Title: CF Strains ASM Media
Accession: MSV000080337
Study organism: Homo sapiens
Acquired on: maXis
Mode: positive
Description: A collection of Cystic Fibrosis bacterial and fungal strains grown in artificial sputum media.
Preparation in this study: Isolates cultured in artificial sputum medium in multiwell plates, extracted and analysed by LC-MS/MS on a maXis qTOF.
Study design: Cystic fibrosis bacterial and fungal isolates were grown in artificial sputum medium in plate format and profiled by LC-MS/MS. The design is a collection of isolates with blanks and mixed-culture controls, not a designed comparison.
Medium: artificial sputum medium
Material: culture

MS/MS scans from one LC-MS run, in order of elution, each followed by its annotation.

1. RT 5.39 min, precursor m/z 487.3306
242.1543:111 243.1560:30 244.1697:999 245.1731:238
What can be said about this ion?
Composition C32H43N2O2+; not identified further. Estimated probability 0.99.
Fragment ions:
  244.1697 C16H22NO+
  242.1543 C16H20NO+

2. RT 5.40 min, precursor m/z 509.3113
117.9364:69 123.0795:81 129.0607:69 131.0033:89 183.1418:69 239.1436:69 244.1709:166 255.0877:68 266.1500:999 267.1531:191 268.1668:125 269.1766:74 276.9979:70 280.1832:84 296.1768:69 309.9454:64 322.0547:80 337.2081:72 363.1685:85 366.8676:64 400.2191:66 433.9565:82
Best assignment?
Composition C32H42N2NaO2+; not identified further. This ion alone may not settle the call. Estimated probability 0.93.
Fragment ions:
  268.1668 C16H23NNaO+
  266.1500 C16H21NNaO+
  255.0877 C16H12N2Na+
  244.1709 C16H22NO+
  239.1436 C17H19O+
  123.0795 C8H11O+

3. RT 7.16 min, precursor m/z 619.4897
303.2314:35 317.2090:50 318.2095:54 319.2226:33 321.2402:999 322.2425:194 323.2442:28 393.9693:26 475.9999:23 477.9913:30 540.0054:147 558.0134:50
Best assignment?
Composition C36H68NaO6+; not identified further. Estimated probability 0.90.

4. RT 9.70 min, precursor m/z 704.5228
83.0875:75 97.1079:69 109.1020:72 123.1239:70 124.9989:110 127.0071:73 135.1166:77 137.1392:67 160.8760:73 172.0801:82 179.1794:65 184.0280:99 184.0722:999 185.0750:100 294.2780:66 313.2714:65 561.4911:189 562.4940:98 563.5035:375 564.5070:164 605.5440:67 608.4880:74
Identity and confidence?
Composition C38H75NO8P+; not identified further. Estimated probability 0.99.
Fragment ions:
  563.5035 C36H67O4+
  562.4940 C32H69NO4P+
  561.4911 C36H65O4+
  313.2714 C19H37O3+
  294.2780 C19H36NO+
  184.0722 C5H15NO4P+
  179.1794 C13H23+
  135.1166 C10H15+
  124.9989 C2H6O4P+
  109.1020 C8H13+

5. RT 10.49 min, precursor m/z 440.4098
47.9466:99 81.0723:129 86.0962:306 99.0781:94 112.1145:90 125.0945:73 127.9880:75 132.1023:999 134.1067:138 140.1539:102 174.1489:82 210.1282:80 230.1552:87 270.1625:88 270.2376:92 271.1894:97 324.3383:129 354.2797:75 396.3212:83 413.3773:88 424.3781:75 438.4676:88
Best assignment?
C27H54NO3+; most likely C27H53NO3 as [M+H]+. No structure assigned. Likely class: Carboxylic acids and derivatives. Estimated probability 0.97.
Fragment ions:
  424.3781 C26H50NO3+ (CH4 lost)
  174.1489 C9H20NO2+
  132.1023 C6H14NO2+
  86.0962 C5H12N+
Ranked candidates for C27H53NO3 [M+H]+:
  2-(henicosanoylamino)-4-methylpentanoic acid, CCCCCCCCCCCCCCCCCCCCC(=O)NC(CC(C)C)C(=O)O (in silico) (10%)
  other (90%)

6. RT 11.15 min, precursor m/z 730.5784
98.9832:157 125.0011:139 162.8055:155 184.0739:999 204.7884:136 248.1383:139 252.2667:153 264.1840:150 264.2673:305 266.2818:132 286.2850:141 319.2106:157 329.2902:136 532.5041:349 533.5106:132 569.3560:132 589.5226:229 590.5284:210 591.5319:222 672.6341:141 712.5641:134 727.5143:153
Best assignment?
Level 4: C41H81NO7P+.
Fragment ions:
  712.5641 C41H79NO6P+ (H2O lost)
  591.5319 C38H71O4+
  590.5284 C34H73NO4P+
  589.5226 C38H69O4+
  533.5106 C39H65+
  264.2673 C18H34N+
  252.2667 C17H34N+
  184.0739 C5H15NO4P+
  125.0011 C2H6O4P+
  98.9832 H4O4P+

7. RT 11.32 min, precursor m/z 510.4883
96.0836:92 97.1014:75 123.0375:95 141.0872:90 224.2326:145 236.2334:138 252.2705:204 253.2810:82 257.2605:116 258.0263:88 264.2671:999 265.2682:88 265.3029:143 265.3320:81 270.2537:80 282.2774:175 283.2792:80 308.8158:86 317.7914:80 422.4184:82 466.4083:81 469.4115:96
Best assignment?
Head-group and chain ions give ceramide: Cer 18:1;O2/14:0, C32H63NO3, [M+H]+.
Fragment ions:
  282.2774 C18H36NO+
  264.2671 C18H34N+
  252.2705 C17H34N+
  97.1014 C7H13+

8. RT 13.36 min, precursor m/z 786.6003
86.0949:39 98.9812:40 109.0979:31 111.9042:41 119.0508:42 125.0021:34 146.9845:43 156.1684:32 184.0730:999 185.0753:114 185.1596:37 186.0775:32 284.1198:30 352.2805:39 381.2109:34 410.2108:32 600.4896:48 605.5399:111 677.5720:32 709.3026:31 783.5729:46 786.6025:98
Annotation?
Composition C44H85NO8P+; not identified further. Estimated probability 0.99.
Fragment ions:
  786.6025 precursor
  184.0730 C5H15NO4P+
  146.9845 C4H4O4P+
